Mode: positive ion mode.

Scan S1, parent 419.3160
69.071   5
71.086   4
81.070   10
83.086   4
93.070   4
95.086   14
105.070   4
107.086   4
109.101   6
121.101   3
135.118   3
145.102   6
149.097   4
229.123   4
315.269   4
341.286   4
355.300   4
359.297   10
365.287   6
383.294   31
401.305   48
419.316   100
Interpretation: Fragments: 401.305 C26H41O3+, 383.294 C26H39O2+, 145.102 C11H13+, 109.101 C8H13+, 95.086 C7H11+, 81.070 C6H9+. The ion is C26H43O4+. Estimated probability 0.99. Retention time: 7.2 min.

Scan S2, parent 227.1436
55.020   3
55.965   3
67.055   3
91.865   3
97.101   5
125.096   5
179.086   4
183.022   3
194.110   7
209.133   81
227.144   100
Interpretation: Fragment formulas: 209.133 C16H17+, 179.086 C14H11+, 125.096 C8H13O+, 97.101 C7H13+. The ion is C16H19O+. Estimated probability 0.95. Retention time: 8.1 min.

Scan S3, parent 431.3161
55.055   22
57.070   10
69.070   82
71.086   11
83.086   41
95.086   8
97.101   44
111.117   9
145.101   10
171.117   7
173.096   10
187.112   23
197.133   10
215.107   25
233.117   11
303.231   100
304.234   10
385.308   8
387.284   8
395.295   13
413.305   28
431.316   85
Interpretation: The ion is C27H43O4+. Estimated probability 0.96. Retention time: 5.5 min.

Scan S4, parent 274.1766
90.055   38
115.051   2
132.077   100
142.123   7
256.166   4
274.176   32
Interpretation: Fragments: 142.123 C8H16NO+, 132.077 C4H10N3O2+, 90.055 C3H8NO2+. Formula only (level 4): C12H23N3O4, [M+H]+. Retention time: 2.1 min.

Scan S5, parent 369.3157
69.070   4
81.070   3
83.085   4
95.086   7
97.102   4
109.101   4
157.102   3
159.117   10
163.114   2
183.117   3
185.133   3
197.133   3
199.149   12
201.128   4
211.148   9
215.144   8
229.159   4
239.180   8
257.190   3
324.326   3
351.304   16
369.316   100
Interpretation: Fragments: 351.304 C26H39+, 239.180 C18H23+, 215.144 C15H19O+, 211.148 C16H19+, 199.149 C15H19+, 159.117 C12H15+. Ion formula probably C26H41O+. Estimated probability 0.80. Retention time: 7.4 min.

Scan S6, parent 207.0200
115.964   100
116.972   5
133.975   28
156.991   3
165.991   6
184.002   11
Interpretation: Not annotated. Retention time: 8.0 min.

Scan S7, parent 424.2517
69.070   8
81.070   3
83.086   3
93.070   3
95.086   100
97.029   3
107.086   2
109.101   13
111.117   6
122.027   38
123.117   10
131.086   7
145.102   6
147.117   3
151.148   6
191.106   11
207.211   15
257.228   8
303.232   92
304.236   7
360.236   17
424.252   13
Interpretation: Fragments: 360.236 C22H34NOS+, 303.232 C20H31O2+, 207.211 C15H27+, 122.027 C3H8NO2S+, 109.101 C8H13+, 95.086 C7H11+. Ion formula probably C23H38NO4S+. Estimated probability 0.75. Retention time: 5.7 min.

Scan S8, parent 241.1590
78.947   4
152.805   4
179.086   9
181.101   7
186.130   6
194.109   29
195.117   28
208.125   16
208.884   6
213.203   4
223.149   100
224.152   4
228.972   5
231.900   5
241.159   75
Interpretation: Assigned ions: 223.149 C17H19+, 195.117 C15H15+, 181.101 C14H13+, 179.086 C14H11+. The ion is C17H21O+. Estimated probability 1.00. Retention time: 8.1 min.

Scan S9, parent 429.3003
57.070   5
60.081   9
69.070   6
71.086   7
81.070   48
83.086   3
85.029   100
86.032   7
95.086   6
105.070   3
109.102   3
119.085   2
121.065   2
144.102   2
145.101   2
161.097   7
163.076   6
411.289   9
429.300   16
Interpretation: Peaks explained: 411.289 C27H39O3+, 85.029 C4H5O2+, 81.070 C6H9+, 71.086 C5H11+. The ion is C27H41O4+. Estimated probability 0.98. Retention time: 7.4 min.

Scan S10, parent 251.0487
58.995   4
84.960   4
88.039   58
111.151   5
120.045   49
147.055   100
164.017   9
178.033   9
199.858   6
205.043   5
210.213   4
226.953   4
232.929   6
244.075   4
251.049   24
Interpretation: Ion C11H11N2O3S+, likely [M+H]+ of C11H10N2O3S; structure open. Estimated probability 0.97. Retention time: 1.6 min.
Candidates for C11H10N2O3S [M+H]+, with the chance of each: O=C(O)C1CSC2(N1)C(=O)Nc1ccccc12, p=0.26 | O=C(O)C1CSC2Nc3ccccc3C(=O)N21 (in silico), p=0.09 | not listed, p=0.65

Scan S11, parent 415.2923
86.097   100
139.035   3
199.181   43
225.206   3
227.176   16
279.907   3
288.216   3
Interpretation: Fragments: 227.176 C12H23N2O2+, 199.181 C11H23N2O+, 86.097 C5H12N+. Ion C20H39N4O5+, likely [M+H]+ of C20H38N4O5; structure open. Class: Polypeptides. Estimated probability 0.97. Retention time: 3.2 min.

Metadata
Organism or sample type: Mus musculus
Instrument: Q Exactive
Preparation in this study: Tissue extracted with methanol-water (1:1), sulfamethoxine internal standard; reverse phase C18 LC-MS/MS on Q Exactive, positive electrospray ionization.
Sex: female
Material: bladder
Extract: methanol-water (1:1)
Method: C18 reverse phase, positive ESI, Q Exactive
Project: ABX 3D Mouse Plates 17-21
